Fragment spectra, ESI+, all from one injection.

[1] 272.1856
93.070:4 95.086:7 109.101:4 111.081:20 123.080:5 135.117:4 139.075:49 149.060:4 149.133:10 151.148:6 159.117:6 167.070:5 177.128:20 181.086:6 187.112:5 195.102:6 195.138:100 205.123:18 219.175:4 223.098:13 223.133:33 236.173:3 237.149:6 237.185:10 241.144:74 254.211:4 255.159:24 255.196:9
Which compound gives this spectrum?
Composition C14H26NO4+; not identified further. Confidence 1.00. Retention 515 s.

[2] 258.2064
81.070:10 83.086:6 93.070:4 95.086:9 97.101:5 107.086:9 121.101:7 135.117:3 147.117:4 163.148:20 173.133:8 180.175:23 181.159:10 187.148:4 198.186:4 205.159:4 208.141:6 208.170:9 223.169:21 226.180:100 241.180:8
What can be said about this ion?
Composition C14H28NO3+; not identified further. Likely class: Fatty Acyls. Confidence 1.00. Retention 516 s.

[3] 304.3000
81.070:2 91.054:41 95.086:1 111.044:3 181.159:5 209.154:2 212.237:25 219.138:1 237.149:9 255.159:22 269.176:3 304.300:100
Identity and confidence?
Composition C21H38N+; not identified further. Likely class: Benzene and substituted derivatives. Confidence 0.99. Retention 516 s.

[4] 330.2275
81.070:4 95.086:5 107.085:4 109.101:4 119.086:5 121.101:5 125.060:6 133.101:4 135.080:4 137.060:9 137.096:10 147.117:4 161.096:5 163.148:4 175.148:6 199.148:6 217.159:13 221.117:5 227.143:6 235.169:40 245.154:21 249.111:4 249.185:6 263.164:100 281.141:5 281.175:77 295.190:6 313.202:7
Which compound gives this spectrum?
Composition C17H32NO5+; not identified further. Confidence 1.00. Retention 519 s.

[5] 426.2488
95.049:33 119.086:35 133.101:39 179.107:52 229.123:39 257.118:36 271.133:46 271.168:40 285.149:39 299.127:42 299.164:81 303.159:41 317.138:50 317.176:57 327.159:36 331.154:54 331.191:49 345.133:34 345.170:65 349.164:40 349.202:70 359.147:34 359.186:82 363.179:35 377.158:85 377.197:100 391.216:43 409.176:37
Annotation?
Ion C22H36NO7+, likely [M+NH4]+ of C22H32O7; structure open. Confidence 0.96. Retention 521 s.

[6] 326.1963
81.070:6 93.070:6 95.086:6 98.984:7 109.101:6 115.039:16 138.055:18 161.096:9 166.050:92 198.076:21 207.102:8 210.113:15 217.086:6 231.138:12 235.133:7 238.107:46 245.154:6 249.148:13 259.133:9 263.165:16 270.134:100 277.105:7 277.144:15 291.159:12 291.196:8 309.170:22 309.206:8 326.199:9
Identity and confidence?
Composition C17H28NO5+; not identified further. Confidence 0.99. Retention 524 s.

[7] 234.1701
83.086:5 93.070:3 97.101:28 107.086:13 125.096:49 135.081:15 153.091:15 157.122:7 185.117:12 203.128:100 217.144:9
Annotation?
Composition C11H24NO4+; not identified further. Likely class: Fatty Acyls. Confidence 1.00. Retention 524 s.

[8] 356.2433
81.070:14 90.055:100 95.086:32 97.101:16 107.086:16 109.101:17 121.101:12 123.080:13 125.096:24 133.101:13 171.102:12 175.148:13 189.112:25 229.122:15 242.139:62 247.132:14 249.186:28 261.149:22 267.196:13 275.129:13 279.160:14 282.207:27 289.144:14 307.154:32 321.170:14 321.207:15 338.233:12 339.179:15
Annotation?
Ion formula probably C19H34NO5+. Confidence 0.78. Retention 526 s.

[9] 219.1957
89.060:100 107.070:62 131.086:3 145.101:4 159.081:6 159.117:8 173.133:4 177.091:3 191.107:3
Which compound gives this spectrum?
Ion C12H27O3+, likely [M+H]+ of C12H26O3; structure open. Confidence 0.96. Retention 529 s.

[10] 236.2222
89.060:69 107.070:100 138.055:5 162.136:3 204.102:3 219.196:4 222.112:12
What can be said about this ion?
Ion C12H30NO3+, likely [M+NH4]+ of C12H26O3; structure open. Likely class: Organooxygen compounds. Confidence 0.95. Retention 530 s.
Possible structures for C12H26O3 [M+NH4]+ (probability): 2-(2-octoxyethoxy)ethanol, CCCCCCCCOCCOCCO (42%) | 1-methoxy-3-octoxypropan-2-ol, CCCCCCCCOCC(O)COC (4%) | other (54%)

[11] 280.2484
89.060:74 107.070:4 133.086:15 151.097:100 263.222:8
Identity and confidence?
Ion C14H34NO4+, likely [M+NH4]+ of C14H30O4; structure open. Likely class: Organooxygen compounds. Confidence 0.99. Retention 531 s.
Possible structures for C14H30O4 [M+NH4]+ (probability): 2-[2-(2-octoxyethoxy)ethoxy]ethanol, CCCCCCCCOCCOCCOCCO (43%) | other (57%)

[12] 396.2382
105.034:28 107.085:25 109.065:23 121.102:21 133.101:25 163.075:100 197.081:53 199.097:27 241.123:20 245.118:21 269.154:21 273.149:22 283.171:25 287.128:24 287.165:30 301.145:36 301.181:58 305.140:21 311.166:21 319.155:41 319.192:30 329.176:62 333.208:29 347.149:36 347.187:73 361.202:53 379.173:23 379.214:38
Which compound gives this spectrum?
Ion C21H34NO6+, likely [M+NH4]+ of C21H30O6; structure open. Confidence 0.97. Retention 533 s.

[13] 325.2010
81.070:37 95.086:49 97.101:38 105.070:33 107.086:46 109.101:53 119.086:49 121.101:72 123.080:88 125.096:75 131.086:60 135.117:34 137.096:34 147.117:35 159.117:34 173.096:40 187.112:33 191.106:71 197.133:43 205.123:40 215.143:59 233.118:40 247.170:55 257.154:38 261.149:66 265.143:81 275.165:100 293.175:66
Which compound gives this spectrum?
Composition C18H29O5+; not identified further. Confidence 0.99. Retention 537 s.

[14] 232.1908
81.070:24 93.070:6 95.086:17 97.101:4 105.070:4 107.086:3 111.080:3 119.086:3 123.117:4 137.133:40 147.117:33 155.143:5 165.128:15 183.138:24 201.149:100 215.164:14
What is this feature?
Composition C12H26NO3+; not identified further. Likely class: Fatty Acyls. Confidence 1.00. Retention 537 s.

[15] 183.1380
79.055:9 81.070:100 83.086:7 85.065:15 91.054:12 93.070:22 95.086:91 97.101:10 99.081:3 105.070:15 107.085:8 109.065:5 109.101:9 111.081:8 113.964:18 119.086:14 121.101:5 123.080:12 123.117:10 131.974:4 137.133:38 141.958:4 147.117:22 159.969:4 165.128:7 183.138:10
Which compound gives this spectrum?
Composition C11H19O2+; not identified further. Confidence 1.00. Retention 538 s.

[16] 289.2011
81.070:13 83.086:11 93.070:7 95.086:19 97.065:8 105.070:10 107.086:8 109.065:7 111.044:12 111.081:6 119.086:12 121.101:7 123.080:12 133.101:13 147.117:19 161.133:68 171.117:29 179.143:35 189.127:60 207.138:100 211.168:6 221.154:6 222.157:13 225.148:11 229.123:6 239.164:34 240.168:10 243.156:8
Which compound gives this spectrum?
Ion C15H29O5+, likely [M+H]+ of C15H28O5; structure open. Confidence 0.99. Retention 539 s.

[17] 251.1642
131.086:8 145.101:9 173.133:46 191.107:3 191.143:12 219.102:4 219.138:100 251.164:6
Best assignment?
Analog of Methyl jasmonate (CCC=CCC1C(=O)CCC1CC(=O)OC); mass difference +26.0157, +C2H2. 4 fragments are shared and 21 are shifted. Ion C15H23O3+, neutral C15H22O3. The link is tentative. Retention 541 s.

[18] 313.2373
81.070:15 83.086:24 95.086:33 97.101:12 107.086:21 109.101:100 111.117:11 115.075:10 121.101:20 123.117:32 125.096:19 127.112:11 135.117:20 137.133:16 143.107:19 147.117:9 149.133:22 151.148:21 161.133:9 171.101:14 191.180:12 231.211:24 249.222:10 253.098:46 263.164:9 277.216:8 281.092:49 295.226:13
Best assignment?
Composition C18H33O4+; not identified further. Confidence 1.00. Retention 542 s.

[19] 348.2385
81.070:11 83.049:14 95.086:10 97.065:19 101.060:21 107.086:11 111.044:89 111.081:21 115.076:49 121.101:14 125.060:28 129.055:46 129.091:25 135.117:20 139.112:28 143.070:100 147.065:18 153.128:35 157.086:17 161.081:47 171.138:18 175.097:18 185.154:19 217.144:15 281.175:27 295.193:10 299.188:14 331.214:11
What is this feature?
Ion C17H34NO6+, likely [M+NH4]+ of C17H30O6; structure open. Likely class: Fatty Acyls. Confidence 0.96. Retention 546 s.

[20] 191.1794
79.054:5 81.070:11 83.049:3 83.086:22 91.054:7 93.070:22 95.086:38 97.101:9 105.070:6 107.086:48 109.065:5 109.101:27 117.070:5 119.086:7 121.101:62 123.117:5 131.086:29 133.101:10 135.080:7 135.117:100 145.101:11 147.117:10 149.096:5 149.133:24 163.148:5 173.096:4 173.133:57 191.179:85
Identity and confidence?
Composition C14H23+; not identified further. Confidence 1.00. Retention 549 s.

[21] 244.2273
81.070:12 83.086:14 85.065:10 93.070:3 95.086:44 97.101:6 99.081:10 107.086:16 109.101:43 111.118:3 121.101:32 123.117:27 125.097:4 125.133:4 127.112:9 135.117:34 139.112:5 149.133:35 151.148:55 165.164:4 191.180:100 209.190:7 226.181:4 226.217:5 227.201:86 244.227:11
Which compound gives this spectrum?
Composition C14H30NO2+; not identified further. Confidence 1.00. Retention 550 s.

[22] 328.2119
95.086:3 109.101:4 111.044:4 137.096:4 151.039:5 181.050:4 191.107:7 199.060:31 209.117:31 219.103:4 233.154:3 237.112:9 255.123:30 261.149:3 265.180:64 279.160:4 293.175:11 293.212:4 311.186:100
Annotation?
Ion C17H30NO5+, likely [M+NH4]+ of C17H26O5; structure open. Confidence 0.94. Retention 551 s.

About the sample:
Source given for the study: environmental samples
Preparation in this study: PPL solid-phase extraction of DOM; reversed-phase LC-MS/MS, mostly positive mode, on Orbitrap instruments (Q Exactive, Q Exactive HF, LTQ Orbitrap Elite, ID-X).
Extract: PPL solid-phase extraction
Method: laboratory 1
Material: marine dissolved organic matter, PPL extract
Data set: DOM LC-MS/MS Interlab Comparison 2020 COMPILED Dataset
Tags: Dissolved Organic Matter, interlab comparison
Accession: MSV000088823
